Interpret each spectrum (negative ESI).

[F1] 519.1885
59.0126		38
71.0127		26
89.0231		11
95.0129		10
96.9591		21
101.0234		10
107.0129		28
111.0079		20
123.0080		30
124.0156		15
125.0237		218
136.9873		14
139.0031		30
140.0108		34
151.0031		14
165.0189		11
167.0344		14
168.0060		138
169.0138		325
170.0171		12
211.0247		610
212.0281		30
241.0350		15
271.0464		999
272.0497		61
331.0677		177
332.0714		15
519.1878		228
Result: Likely formula C26H32O11 ([M-H]-, ion C26H31O11-). Confidence 0.94. Collision energy 27.5.
Fragment ions: 125.0237 C6H5O3-; 168.0060 C7H4O5-•; 169.0138 C7H5O5-; 211.0247 C9H7O6-; 271.0464 C11H11O8-; 331.0677 C13H15O10-; 519.1878 C26H31O11- (precursor)

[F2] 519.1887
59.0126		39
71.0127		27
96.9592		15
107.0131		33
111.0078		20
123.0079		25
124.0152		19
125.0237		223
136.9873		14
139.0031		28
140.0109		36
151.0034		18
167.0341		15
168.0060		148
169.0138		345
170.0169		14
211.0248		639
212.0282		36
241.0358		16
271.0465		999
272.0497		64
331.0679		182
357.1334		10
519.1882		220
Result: Likely formula C26H32O11 ([M-H]-, ion C26H31O11-). Confidence 0.94. Collision energy 27.5.
Fragment ions: 125.0237 C6H5O3-; 168.0060 C7H4O5-•; 169.0138 C7H5O5-; 211.0248 C9H7O6-; 271.0465 C11H11O8-; 331.0679 C13H15O10-; 519.1882 C26H31O11- (precursor)

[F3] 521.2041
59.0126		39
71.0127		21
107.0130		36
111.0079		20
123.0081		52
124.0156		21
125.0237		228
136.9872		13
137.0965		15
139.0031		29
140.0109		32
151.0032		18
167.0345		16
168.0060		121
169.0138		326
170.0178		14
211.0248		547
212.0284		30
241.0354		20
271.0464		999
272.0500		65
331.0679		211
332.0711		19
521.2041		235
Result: Likely formula C26H34O11 ([M-H]-, ion C26H33O11-). Class: Fatty Acyls. Confidence 0.98. Collision energy 27.5.
Candidates for C26H34O11 [M-H]-, with the chance of each: 0.23 CC1=CC(=O)CC(C)(C)C1C=CC(C)OC1OC(COC(=O)c2cc(O)c(O)c(O)c2)C(O)C(O)C1O; 0.77 something else
Fragment ions: 125.0237 C6H5O3-; 168.0060 C7H4O5-•; 169.0138 C7H5O5-; 211.0248 C9H7O6-; 271.0464 C11H11O8-; 331.0679 C13H15O10-; 521.2041 C26H33O11- (precursor)

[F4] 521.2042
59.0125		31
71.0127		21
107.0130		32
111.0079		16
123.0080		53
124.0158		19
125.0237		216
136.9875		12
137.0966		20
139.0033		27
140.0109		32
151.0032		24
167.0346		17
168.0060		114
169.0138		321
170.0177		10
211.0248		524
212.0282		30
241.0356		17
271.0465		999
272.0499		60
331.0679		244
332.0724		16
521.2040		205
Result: Likely formula C26H34O11 ([M-H]-, ion C26H33O11-). Class: Fatty Acyls. Confidence 0.98. Collision energy 27.5.
Candidates for C26H34O11 [M-H]-, with the chance of each: 0.23 CC1=CC(=O)CC(C)(C)C1C=CC(C)OC1OC(COC(=O)c2cc(O)c(O)c(O)c2)C(O)C(O)C1O; 0.77 something else
Fragment ions: 125.0237 C6H5O3-; 168.0060 C7H4O5-•; 169.0138 C7H5O5-; 211.0248 C9H7O6-; 271.0465 C11H11O8-; 331.0679 C13H15O10-; 521.2040 C26H33O11- (precursor)

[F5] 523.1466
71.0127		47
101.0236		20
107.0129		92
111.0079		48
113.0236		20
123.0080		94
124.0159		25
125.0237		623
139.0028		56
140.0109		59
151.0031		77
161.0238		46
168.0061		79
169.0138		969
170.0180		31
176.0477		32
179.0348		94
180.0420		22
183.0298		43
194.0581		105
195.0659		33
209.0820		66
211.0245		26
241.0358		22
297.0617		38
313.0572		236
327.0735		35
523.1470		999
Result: Likely formula C24H28O13 ([M-H]-, ion C24H27O13-). Confidence 0.99. Collision energy 27.5.
Candidates for C24H28O13 [M-H]-, with the chance of each: 0.13 COc1cc(C=CCO)cc(OC)c1OC1OC(COC(=O)c2cc(O)c(O)c(O)c2)C(O)C(O)C1O (in silico); 0.87 something else
Fragment ions: 111.0079 C5H3O3-; 125.0237 C6H5O3-; 161.0238 C9H5O3-; 169.0138 C7H5O5-; 179.0348 C9H7O4-; 183.0298 C8H7O5-; 194.0581 C10H10O4-•; 209.0820 C11H13O4-; 313.0572 C13H13O9-; 523.1470 C24H27O13- (precursor)

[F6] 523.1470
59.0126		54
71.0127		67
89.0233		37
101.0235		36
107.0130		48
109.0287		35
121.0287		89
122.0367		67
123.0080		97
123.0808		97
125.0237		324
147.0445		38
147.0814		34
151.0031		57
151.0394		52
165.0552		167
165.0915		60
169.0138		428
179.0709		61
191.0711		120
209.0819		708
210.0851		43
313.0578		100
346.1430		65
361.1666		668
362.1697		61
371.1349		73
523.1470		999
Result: Likely formula C24H28O13 ([M-H]-, ion C24H27O13-). Confidence 0.92. Collision energy 27.5.
Fragment ions: 109.0287 C6H5O2-; 121.0287 C7H5O2-; 123.0808 C8H11O-; 125.0237 C6H5O3-; 147.0445 C9H7O2-; 147.0814 C10H11O-; 151.0394 C8H7O3-; 165.0552 C9H9O3-; 165.0915 C10H13O2-; 169.0138 C7H5O5-; 179.0709 C10H11O3-; 191.0711 C11H11O3-; 209.0819 C11H13O4-; 313.0578 C13H13O9-; 361.1666 C20H25O6-; 371.1349 C17H23O9-; 523.1470 C24H27O13- (precursor)

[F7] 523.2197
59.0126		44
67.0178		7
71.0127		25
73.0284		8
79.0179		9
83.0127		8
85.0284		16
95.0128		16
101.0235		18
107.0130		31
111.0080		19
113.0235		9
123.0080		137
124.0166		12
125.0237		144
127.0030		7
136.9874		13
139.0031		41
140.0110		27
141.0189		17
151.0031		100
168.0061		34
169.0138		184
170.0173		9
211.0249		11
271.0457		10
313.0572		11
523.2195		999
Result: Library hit: CC1=CC(=O)CC(C)(C)C1CCC(C)OC1OC(COC(=O)c2cc(O)c(O)c(O)c2)C(O)C(O)C1O; C26H36O11; [M-H]-. Isomers are not excluded. Compound class: Fatty Acyls. Collision energy 27.5.
Fragment ions: 111.0080 C5H3O3-; 125.0237 C6H5O3-; 127.0030 C5H3O4-; 140.0110 C6H4O4-•; 141.0189 C6H5O4-; 168.0061 C7H4O5-•; 169.0138 C7H5O5-; 211.0249 C9H7O6-; 523.2195 C26H35O11- (precursor)

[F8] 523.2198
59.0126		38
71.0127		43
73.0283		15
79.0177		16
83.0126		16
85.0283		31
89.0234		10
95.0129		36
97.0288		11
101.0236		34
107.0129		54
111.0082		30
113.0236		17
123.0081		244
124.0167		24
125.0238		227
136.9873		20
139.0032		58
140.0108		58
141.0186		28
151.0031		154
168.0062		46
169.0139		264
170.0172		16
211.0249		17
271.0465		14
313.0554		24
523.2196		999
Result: C26H36O11, [M-H]-, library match (level 2). SMILES CC1=CC(=O)CC(C)(C)C1CCC(C)OC1OC(COC(=O)c2cc(O)c(O)c(O)c2)C(O)C(O)C1O Regioisomers cannot be ruled out by MS2. Class: Lipids and lipid-like molecules > Fatty Acyls. Collision energy 27.5.
Fragment ions: 95.0129 C5H3O2-; 97.0288 C5H5O2-; 101.0236 C4H5O3-; 111.0082 C5H3O3-; 113.0236 C5H5O3-; 125.0238 C6H5O3-; 140.0108 C6H4O4-•; 141.0186 C6H5O4-; 168.0062 C7H4O5-•; 169.0139 C7H5O5-; 211.0249 C9H7O6-; 523.2196 C26H35O11- (precursor)

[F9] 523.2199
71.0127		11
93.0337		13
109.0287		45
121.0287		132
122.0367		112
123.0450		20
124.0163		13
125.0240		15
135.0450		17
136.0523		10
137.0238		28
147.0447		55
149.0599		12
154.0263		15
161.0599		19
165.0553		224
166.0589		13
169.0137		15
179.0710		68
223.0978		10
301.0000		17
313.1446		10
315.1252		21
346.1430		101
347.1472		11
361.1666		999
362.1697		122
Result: Likely formula C26H36O11 ([M-H]-, ion C26H35O11-). Class: Lignan glycosides. Confidence 1.00. Collision energy 27.5.
Candidates for C26H36O11 [M-H]-, with the chance of each: 0.24 COc1cc(CC(CO)C(CO)Cc2ccc(OC3OC(CO)C(O)C(O)C3O)c(OC)c2)ccc1O; 0.05 Secoisolariciresinol monoglucoside, COc1cc(CC(CO)C(COC2OC(CO)C(O)C(O)C2O)Cc2ccc(O)c(OC)c2)ccc1O; 0.71 something else
Fragment ions: 109.0287 C6H5O2-; 121.0287 C7H5O2-; 122.0367 C7H6O2-•; 147.0447 C9H7O2-; 165.0553 C9H9O3-; 179.0710 C10H11O3-; 346.1430 C19H22O6-•; 361.1666 C20H25O6-

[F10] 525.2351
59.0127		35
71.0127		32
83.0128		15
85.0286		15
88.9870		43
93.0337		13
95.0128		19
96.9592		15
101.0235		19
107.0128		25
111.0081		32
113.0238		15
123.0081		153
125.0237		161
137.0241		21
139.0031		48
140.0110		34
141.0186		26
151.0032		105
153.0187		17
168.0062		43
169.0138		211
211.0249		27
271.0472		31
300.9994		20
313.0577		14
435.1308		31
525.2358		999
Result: Likely formula C26H38O11 ([M-H]-, ion C26H37O11-). Confidence 0.92. Collision energy 27.5.
Fragment ions: 93.0337 C6H5O-; 101.0235 C4H5O3-; 111.0081 C5H3O3-; 113.0238 C5H5O3-; 125.0237 C6H5O3-; 137.0241 C7H5O3-; 140.0110 C6H4O4-•; 141.0186 C6H5O4-; 153.0187 C7H5O4-; 168.0062 C7H4O5-•; 169.0138 C7H5O5-; 211.0249 C9H7O6-; 271.0472 C11H11O8-; 313.0577 C13H13O9-; 525.2358 C26H37O11- (precursor)

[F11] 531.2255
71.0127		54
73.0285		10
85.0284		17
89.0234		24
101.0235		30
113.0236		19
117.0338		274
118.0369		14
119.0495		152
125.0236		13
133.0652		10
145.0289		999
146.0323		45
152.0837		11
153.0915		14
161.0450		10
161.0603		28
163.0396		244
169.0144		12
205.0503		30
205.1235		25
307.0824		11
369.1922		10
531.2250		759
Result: Likely formula C28H36O10 ([M-H]-, ion C28H35O10-). Confidence 0.98. Collision energy 27.5.
Fragment ions: 117.0338 C8H5O-; 119.0495 C8H7O-; 145.0289 C9H5O2-; 163.0396 C9H7O3-; 531.2250 C28H35O10- (precursor)

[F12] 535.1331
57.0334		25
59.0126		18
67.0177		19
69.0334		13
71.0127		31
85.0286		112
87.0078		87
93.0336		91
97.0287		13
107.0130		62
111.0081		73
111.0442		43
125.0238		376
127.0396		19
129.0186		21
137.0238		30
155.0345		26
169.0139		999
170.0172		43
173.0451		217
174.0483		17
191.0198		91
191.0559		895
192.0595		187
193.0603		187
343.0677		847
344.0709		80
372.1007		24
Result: Best formula C20H21FN8O9 as [M-H]-; not identified further. Collision energy 27.5.
Fragment ions: 111.0081 C5H3O3-; 125.0238 C6H5O3-; 169.0139 C7H5O5-; 173.0451 C7H9O5-; 191.0198 C6H7O7-; 191.0559 C7H11O6-; 343.0677 C15H11N4O6-

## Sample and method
Study organism: Vernicia fordii
MS platform: Q Exactive
Title: Reference metabolome of Vernicia fordii, several tissues, redundant spectra removed
